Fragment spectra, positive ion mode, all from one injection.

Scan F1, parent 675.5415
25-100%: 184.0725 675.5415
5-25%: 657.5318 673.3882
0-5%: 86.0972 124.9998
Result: sphingomyelin; SM 32:1;O2; C37H75N2O6P; [M+H]+. Elutes at 5.2 min.
Annotated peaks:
- 675.5415 C37H76N2O6P+ precursor
- 657.5318 C37H74N2O5P+ loss of H2O
- 184.0725 C5H15NO4P+
- 124.9998 C2H6O4P+

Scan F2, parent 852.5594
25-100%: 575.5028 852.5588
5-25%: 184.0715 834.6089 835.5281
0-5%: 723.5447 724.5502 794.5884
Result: PI 34:2, C43H79O13P, [M+NH4]+; phosphatidylinositol by its class-specific fragments. Elutes at 5.3 min.
Annotated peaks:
- 852.5588 C43H83NO13P+ precursor
- 835.5281 C43H80O13P+ loss of NH3
- 575.5028 C37H67O4+

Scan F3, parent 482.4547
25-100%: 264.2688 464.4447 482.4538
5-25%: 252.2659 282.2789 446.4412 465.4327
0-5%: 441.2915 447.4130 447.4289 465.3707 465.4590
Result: Lipid: Cer 18:1;O2/12:0 (C30H59NO3, [M+H]+). Elutes at 5.6 min.
Annotated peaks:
- 482.4538 C30H60NO3+ precursor
- 465.4327 C30H57O3+ loss of NH3
- 464.4447 C30H58NO2+ loss of H2O
- 282.2789 C18H36NO+
- 264.2688 C18H34N+

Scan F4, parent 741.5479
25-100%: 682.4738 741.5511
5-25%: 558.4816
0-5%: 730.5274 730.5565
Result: Ion C39H79N2NaO7P+, likely [M+Na]+ of C39H79N2O7P; structure open. Likely class: Sphingolipids. Elutes at 5.7 min.
Annotated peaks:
- 741.5511 C39H79N2NaO7P+ precursor
- 682.4738 C36H70NNaO7P+ loss of C3H9N

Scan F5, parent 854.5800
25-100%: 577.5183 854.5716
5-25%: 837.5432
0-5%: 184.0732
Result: Ion C43H85NO13P+, likely [M+NH4]+ of C43H81O13P; structure open. Likely class: Glycerophospholipids. Elutes at 5.7 min.
Annotated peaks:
- 854.5716 C43H85NO13P+ precursor
- 837.5432 C43H82O13P+ loss of NH3
- 577.5183 C37H69O4+

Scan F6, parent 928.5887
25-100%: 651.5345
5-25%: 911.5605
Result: PI 40:6, C49H83O13P, [M+NH4]+; phosphatidylinositol by its class-specific fragments. Sum composition; the individual chains are not resolved. Elutes at 5.8 min.
Annotated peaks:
- 911.5605 C49H84O13P+ loss of NH3

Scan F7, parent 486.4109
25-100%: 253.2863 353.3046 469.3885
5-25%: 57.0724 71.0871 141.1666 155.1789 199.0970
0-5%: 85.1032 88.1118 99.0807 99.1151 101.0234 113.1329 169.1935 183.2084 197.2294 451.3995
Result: Ion C28H56NO5+, likely [M+NH4]+ of C28H52O5; structure open. Elutes at 5.8 min.
Annotated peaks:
- 469.3885 C28H53O5+ loss of NH3
- 353.3046 C22H41O3+
- 199.0970 C10H15O4+
- 155.1789 C11H23+
- 113.1329 C8H17+
- 101.0234 C4H5O3+

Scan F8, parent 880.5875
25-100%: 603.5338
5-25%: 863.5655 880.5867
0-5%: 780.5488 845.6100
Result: phosphatidylinositol; PI 36:2; C45H83O13P; [M+NH4]+. Elutes at 5.9 min.
Annotated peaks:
- 880.5867 C45H87NO13P+ precursor
- 863.5655 C45H84O13P+ loss of NH3
- 603.5338 C39H71O4+

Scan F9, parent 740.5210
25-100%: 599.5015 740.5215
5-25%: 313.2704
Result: Composition C41H75NO8P+; not identified further. Likely class: Glycerophospholipids. Elutes at 6.5 min.
Annotated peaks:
- 740.5215 C41H75NO8P+ precursor
- 599.5015 C39H67O4+

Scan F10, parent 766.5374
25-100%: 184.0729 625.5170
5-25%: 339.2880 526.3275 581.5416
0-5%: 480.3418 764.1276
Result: Composition C43H77NO8P+; not identified further. Likely class: Glycerophospholipids. Elutes at 6.6 min.
Annotated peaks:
- 526.3275 C28H49NO6P+
- 339.2880 C21H39O3+
- 184.0729 C5H15NO4P+

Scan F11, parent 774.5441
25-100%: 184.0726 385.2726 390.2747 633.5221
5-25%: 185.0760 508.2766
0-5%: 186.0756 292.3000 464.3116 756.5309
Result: Composition C45H77NO7P+; not identified further. Likely class: Glycerophospholipids. Elutes at 6.8 min.
Annotated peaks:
- 390.2747 C20H41NO4P+
- 184.0726 C5H15NO4P+

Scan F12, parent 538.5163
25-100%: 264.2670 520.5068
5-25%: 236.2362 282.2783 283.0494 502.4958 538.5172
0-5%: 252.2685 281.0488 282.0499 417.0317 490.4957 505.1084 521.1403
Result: [M+H]+ of Cer 18:1;O2/16:0, C34H67NO3 (rule-based lipid annotation). Elutes at 6.9 min.
Annotated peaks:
- 538.5172 C34H68NO3+ precursor
- 520.5068 C34H66NO2+ loss of H2O
- 502.4958 C34H64NO+ loss of 2 H2O
- 282.2783 C18H36NO+
- 264.2670 C18H34N+
- 252.2685 C17H34N+
- 236.2362 C16H30N+

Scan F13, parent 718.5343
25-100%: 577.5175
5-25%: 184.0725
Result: Composition C39H77NO8P+; not identified further. Likely class: Glycerophospholipids. Elutes at 6.9 min.
Annotated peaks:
- 577.5175 C37H69O4+
- 184.0725 C5H15NO4P+

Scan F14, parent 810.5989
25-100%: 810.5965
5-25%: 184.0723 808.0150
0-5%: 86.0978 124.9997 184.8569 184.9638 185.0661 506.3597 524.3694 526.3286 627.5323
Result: Fragments are those of a phosphatidylcholine. Mass fits PC 38:4, C46H84NO8P, as [M+H]+. Elutes at 7.0 min.
Annotated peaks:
- 810.5965 C46H85NO8P+ precursor
- 526.3286 C28H49NO6P+
- 524.3694 C26H55NO7P+
- 184.0723 C5H15NO4P+
- 124.9997 C2H6O4P+

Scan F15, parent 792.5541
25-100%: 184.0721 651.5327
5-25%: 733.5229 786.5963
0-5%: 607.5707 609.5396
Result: Composition C45H79NO8P+; not identified further. Likely class: Glycerophospholipids. Elutes at 7.0 min.
Annotated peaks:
- 651.5327 C43H71O4+
- 184.0721 C5H15NO4P+

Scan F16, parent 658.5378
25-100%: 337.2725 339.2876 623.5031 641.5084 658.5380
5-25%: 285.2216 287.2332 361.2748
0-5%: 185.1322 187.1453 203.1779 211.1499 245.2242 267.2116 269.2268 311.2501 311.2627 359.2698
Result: [M+NH4]+ of DG 38:6, C41H68O5 (rule-based lipid annotation). Elutes at 7.3 min.
Annotated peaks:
- 658.5380 C41H72NO5+ precursor
- 641.5084 C41H69O5+ loss of NH3
- 623.5031 C41H67O4+ loss of H2O + NH3
- 361.2748 C23H37O3+
- 339.2876 C21H39O3+
- 337.2725 C21H37O3+
- 285.2216 C20H29O+
- 269.2268 C20H29+
- 267.2116 C20H27+
- 203.1779 C15H23+
- 185.1322 C14H17+

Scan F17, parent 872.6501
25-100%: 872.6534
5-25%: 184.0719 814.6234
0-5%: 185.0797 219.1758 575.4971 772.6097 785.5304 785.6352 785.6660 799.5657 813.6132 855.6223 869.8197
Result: [M+H]+ of PC O-44:8, C52H90NO7P (rule-based lipid annotation). Elutes at 7.3 min.
Annotated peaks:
- 872.6534 C52H91NO7P+ precursor
- 855.6223 C52H88O7P+ loss of NH3
- 814.6234 C50H87O6P+•
- 813.6132 C50H86O6P+ loss of C2H5NO
- 184.0719 C5H15NO4P+

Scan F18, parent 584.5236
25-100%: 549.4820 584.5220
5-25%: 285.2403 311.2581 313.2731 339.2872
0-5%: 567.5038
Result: Lipid: DG 32:1 (C35H66O5, [M+NH4]+). Elutes at 7.5 min.
Annotated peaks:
- 584.5220 C35H70NO5+ precursor
- 339.2872 C21H39O3+
- 313.2731 C19H37O3+
- 311.2581 C19H35O3+
- 285.2403 C17H33O3+

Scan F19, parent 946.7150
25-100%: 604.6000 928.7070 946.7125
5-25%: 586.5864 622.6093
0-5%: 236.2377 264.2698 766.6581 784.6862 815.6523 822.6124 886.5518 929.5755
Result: Ion C52H100NO13+, likely [M+H]+ of C52H99NO13; structure open. Likely class: Sphingolipids. Elutes at 7.7 min.
Annotated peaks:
- 946.7125 C52H100NO13+ precursor
- 928.7070 C52H98NO12+ loss of H2O
- 622.6093 C40H80NO3+
- 604.6000 C40H78NO2+
- 264.2698 C18H34N+

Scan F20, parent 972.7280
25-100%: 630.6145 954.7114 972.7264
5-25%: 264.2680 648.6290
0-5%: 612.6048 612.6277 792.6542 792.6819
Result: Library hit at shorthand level: Hex2Cer 18:1;O2/24:1 | C54H101NO13 | [M+H]+. Class: dihexosylceramide. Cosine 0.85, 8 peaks. Elutes at 7.7 min.
Annotated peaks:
- 972.7264 C54H102NO13+ precursor
- 648.6290 C42H82NO3+
- 630.6145 C42H80NO2+
- 612.6048 C42H78NO+
- 264.2680 C18H34N+

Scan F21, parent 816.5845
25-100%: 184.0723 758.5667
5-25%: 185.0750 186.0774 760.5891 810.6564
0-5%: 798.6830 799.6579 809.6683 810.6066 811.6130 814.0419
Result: ether phosphatidylcholine; PC O-40:8; C48H82NO7P; [M+H]+. Elutes at 7.8 min.
Annotated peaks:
- 184.0723 C5H15NO4P+

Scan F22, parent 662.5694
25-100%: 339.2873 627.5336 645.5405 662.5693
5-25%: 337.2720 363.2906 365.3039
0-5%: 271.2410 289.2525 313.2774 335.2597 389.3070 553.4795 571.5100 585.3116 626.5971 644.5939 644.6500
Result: Fragments are those of a diacylglycerol. Mass fits DG 38:4, C41H72O5, as [M+NH4]+. Elutes at 7.9 min.
Annotated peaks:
- 662.5693 C41H76NO5+ precursor
- 645.5405 C41H73O5+ loss of NH3
- 627.5336 C41H71O4+ loss of H2O + NH3
- 389.3070 C25H41O3+
- 365.3039 C23H41O3+
- 363.2906 C23H39O3+
- 339.2873 C21H39O3+
- 337.2720 C21H37O3+
- 289.2525 C20H33O+
- 271.2410 C20H31+

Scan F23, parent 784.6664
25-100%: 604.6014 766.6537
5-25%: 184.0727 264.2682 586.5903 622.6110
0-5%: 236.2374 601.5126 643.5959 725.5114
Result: Ion C46H90NO8+, likely [M+H]+ of C46H89NO8; structure open. Likely class: Sphingolipids. Elutes at 8.0 min.
Annotated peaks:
- 766.6537 C46H88NO7+ loss of H2O
- 622.6110 C40H80NO3+
- 604.6014 C40H78NO2+
- 586.5903 C40H76NO+
- 264.2682 C18H34N+
- 184.0727 C9H12O4+•

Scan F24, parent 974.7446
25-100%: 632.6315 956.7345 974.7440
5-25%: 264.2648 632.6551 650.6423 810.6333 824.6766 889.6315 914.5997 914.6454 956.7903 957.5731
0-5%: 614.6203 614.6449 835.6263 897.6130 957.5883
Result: Lipid Hex2Cer 42:1;O2 (C54H103NO13, [M+H]+); chains and positions are not fixed. Elutes at 8.2 min.
Annotated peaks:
- 974.7440 C54H104NO13+ precursor
- 956.7345 C54H102NO12+ loss of H2O
- 810.6333 C43H88NO12+
- 650.6423 C42H84NO3+
- 632.6315 C42H82NO2+
- 614.6203 C42H80NO+

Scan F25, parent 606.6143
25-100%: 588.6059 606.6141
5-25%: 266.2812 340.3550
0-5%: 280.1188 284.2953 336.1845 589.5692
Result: Composition C40H80NO2+; not identified further. Likely class: Sphingolipids. Elutes at 8.6 min.
Annotated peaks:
- 606.6141 C40H80NO2+ precursor
- 588.6059 C40H78NO+ loss of H2O
- 340.3550 C22H46NO+
- 284.2953 C18H38NO+
Possible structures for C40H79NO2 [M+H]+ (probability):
- N-[(E,2S,3R)-3-hydroxyoctadec-4-en-2-yl]docosanamide, CCCCCCCCCCCCCC=CC(O)C(C)NC(=O)CCCCCCCCCCCCCCCCCCCCC (0.43)
- CCCCCCCCCCCCCC=CC(O)CCNC(=O)CCCCCCCCCCCCCCCCCCCCC (in silico) (0.03)
- CCCCCCCCCCCCCC=CCC(CO)NC(=O)CCCCCCCCCCCCCCCCCCCCC (in silico) (0.03)
- something else (0.51)

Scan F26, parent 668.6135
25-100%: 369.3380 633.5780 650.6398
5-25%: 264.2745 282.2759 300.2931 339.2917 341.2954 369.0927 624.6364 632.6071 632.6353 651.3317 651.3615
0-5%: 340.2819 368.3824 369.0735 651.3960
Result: diacylglycerol; DG 18:1_20:0; C41H78O5; [M+NH4]+. Elutes at 8.6 min.
Annotated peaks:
- 633.5780 C41H77O4+ loss of H2O + NH3
- 369.3380 C23H45O3+
- 339.2917 C24H37N+•

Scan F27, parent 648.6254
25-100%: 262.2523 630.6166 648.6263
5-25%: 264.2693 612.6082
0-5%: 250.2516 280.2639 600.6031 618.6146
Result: Ion C42H82NO3+, likely [M+H]+ of C42H81NO3; structure open. Likely class: Sphingolipids. Elutes at 8.7 min.
Annotated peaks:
- 648.6263 C42H82NO3+ precursor
- 630.6166 C42H80NO2+ loss of H2O
- 612.6082 C42H78NO+ loss of 2 H2O
- 280.2639 C18H34NO+
- 264.2693 C18H34N+
- 262.2523 C18H32N+

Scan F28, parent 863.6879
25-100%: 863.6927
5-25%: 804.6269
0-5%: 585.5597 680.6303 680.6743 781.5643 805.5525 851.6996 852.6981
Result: Ion C49H97N2NaO6P+, likely [M+Na]+ of C49H97N2O6P; structure open. Likely class: Sphingolipids. Elutes at 8.7 min.
Annotated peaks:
- 863.6927 C49H97N2NaO6P+ precursor
- 804.6269 C46H88NNaO6P+ loss of C3H9N
- 680.6743 C47H86NO+

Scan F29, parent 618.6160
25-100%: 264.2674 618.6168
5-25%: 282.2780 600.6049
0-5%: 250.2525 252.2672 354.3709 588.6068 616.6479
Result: Composition C41H80NO2+; not identified further. Likely class: Sphingolipids. Elutes at 8.7 min.
Annotated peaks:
- 618.6168 C41H80NO2+ precursor
- 600.6049 C41H78NO+ loss of H2O
- 588.6068 C40H78NO+ loss of CH2O
- 282.2780 C18H36NO+
- 264.2674 C18H34N+
- 252.2672 C17H34N+
- 250.2525 C17H32N+

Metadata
Organism: Homo sapiens
Sample: treatment: subcutaneous leptin; time: 12 months; method: positive mode QTOF; clinical group: fatty liver disease (NAFLD); material: serum
Project: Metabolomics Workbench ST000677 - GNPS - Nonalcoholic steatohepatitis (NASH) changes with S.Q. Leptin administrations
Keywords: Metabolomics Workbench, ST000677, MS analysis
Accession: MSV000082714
